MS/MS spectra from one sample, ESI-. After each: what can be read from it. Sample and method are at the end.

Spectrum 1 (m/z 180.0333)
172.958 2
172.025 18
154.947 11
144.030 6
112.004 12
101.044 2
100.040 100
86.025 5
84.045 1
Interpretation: Ion formula C5H10NO4S-; adduct and structure open. Likely class: Carboxylic acids and derivatives. Confidence 0.95.
Peak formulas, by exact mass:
144.030: C5H6NO4- (H4S lost)
112.004: C4H2NO3- (CH8OS lost)
100.040: C4H6NO2- (CH4O2S lost)
86.025: C3H4NO2- (C2H6O2S lost)

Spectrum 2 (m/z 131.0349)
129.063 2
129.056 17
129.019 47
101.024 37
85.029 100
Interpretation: Ion formula C5H7O4-; adduct and structure open. Confidence 1.00.
Peak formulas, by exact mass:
101.024: C4H5O3- (CH2O lost)
85.029: C4H5O2- (CH2O2 lost)

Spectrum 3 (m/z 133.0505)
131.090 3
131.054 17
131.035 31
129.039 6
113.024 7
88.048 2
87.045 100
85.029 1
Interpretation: Ion formula C5H9O4-; adduct and structure open. Confidence 0.99.
Peak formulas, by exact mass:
87.045: C4H7O2- (CH2O2 lost)

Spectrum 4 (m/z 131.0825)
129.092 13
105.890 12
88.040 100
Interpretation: Likely formula C5H12N2O2 ([M-H]-, ion C5H11N2O2-). Confidence 0.94.
Peak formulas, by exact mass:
88.040: C3H6NO2- (C2H5N lost)

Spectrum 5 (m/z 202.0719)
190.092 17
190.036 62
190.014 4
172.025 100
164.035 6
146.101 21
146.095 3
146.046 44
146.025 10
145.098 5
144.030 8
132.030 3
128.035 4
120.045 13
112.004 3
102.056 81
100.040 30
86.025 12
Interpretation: Ion formula C8H12NO5-; adduct and structure open. Likely class: Carboxylic acids and derivatives. Confidence 0.94.
Ranked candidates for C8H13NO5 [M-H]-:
2-(propanoylamino)pentanedioic acid, CCC(=O)NC(CCC(=O)O)C(=O)O: 34%
something else: 66%
Peak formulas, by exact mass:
172.025: C6H6NO5- (C2H6 lost)
146.046: C5H8NO4- (C3H4O lost)
144.030: C5H6NO4- (C3H6O lost)
128.035: C5H6NO3- (C3H6O2 lost)
120.045: C7H6NO- (CH6O4 lost)
102.056: C4H8NO2-
100.040: C4H6NO2-
86.025: C3H4NO2-

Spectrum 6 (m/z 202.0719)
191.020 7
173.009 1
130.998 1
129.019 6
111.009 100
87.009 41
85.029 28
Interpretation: Ion formula C8H12NO5-; adduct and structure open. Confidence 0.97.
Peak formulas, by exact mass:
129.019: C5H5O4- (C3H7NO lost)
111.009: C5H3O3- (C3H9NO2 lost)
87.009: C3H3O3-
85.029: C4H5O2-

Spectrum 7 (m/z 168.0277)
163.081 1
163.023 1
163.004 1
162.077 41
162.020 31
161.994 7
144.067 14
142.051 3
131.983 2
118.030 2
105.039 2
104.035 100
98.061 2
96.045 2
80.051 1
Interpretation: Ion formula C5H7NNaO4-; adduct and structure open. This ion alone may not settle the call. Confidence 0.92.
Peak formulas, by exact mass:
104.035: C3H6NO3- (C2HNaO lost)

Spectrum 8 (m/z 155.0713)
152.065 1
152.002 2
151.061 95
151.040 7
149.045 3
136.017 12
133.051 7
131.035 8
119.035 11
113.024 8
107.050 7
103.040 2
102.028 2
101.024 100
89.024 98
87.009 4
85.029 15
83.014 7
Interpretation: Ion formula C8H11O3-; adduct and structure open. Confidence 0.94.
Peak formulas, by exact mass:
113.024: C5H5O3- (C3H6 lost)
107.050: C7H7O- (CH4O2 lost)
101.024: C4H5O3- (C4H6 lost)
89.024: C3H5O3- (C5H6 lost)
85.029: C4H5O2- (C4H6O lost)
83.014: C4H3O2- (C4H8O lost)

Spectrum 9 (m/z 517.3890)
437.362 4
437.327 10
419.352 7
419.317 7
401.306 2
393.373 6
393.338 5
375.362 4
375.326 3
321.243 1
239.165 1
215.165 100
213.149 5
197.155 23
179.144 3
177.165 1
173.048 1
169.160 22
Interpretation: Best ion formula, uncertain: C32H53O5-. Confidence 0.66.
Peak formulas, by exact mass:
437.362: C27H49O4- (C5H4O lost)
437.327: C26H45O5- (C6H8 lost)
419.352: C27H47O3- (C5H6O2 lost)
419.317: C26H43O4- (C6H10O lost)
393.373: C26H49O2-
393.338: C25H45O3-
215.165: C12H23O3-
213.149: C12H21O3-
197.155: C12H21O2-
169.160: C11H21O-

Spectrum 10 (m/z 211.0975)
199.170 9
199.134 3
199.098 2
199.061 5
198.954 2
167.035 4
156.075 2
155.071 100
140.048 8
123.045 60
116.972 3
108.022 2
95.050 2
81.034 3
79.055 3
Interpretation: Ion formula C11H15O4-; adduct and structure open. Confidence 0.98.
Peak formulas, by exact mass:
167.035: C8H7O4- (C3H8 lost)
155.071: C8H11O3- (C3H4O lost)
123.045: C7H7O2- (C4H8O2 lost)

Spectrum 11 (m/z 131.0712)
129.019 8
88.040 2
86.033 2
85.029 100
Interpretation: Likely formula C6H12O3 ([M-H]-, ion C6H11O3-). Confidence 0.98.
Peak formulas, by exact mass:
85.029: C4H5O2- (C2H6O lost)

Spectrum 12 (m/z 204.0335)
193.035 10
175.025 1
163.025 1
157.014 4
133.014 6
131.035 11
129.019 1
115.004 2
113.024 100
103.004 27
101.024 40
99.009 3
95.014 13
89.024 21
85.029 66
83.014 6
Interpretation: Ion formula C7H10NO4S-; adduct and structure open. Likely class: Carboxylic acids and derivatives. Confidence 0.93.
Ranked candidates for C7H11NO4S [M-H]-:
Dacisteine, CC(=O)NC(CSC(C)=O)C(=O)O: 13%
something else: 87%
Peak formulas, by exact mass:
131.035: C5H7O4- (C2H3NS lost)
113.024: C5H5O3- (C2H5NOS lost)
103.004: C3H3O4-
101.024: C4H5O3-
95.014: C5H3O2-
89.024: C3H5O3-
85.029: C4H5O2-
83.014: C4H3O2-
